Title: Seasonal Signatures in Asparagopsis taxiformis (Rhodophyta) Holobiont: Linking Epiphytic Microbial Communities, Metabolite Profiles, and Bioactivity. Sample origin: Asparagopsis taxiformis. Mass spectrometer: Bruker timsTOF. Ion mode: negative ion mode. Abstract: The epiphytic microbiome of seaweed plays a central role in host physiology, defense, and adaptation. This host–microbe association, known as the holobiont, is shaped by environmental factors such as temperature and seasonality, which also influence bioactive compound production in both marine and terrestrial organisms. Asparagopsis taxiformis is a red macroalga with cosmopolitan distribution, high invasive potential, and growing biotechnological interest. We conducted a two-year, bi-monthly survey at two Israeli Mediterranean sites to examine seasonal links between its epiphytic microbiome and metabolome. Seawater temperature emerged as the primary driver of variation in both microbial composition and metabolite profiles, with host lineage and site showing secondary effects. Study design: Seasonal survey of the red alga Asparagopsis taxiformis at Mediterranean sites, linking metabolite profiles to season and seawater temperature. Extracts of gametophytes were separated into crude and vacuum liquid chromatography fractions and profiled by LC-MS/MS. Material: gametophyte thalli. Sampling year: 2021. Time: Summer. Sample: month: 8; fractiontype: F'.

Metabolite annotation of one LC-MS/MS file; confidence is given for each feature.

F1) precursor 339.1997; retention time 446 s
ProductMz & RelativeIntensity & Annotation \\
339.2000 & 100 & precursor \\
183.0123 & 6 & C8H7O3S- \\
197.0272 & 1 & C9H9O3S- \\
Interpretation: C19H31O3S-; most likely C19H32O3S as [M-H]-. No structure assigned. Likely class: Benzene and substituted derivatives. Confidence 0.95.

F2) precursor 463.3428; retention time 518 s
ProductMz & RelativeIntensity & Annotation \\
401.3423 & 100 & C27H45O2- \\
403.3219 & 90 & C26H43O3- \\
463.3433 & 88 & precursor \\
301.2156 & 40 &  \\
Interpretation: Ion formula C28H47O5-; adduct and structure open. Confidence 0.99.

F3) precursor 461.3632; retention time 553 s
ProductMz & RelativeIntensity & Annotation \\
443.3524 & 100 & C29H47O3- \\
461.3639 & 63 & precursor \\
444.3603 & 26 & C29H48O3-• \\
345.3150 & 6 &  \\
405.3379 & 5 & C26H45O3- \\
399.3576 & 5 &  \\
425.3466 & 4 &  \\
Interpretation: Ion formula C29H49O4-; adduct and structure open. Confidence 1.00.

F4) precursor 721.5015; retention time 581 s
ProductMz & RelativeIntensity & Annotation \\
721.5016 & 100 & precursor \\
255.2331 & 45 & C16H31O2- \\
126.9042 & 9 &  \\
256.2357 & 5 &  \\
152.9960 & 2 &  \\
328.2857 & 1 &  \\
Interpretation: PG 16:0_16:0, C38H75O10P, [M-H]-; phosphatidylglycerol (or its isomer BMP) by its class-specific fragments. Branching and the place of the chain on the backbone are not determined.

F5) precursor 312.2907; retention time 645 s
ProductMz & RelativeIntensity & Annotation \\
312.2911 & 100 & precursor \\
264.2694 & 47 & C18H34N- \\
221.0640 & 14 &  \\
266.2850 & 12 & C18H36N- \\
Interpretation: Ion formula C19H38NO2-; adduct and structure open. Confidence 0.99.
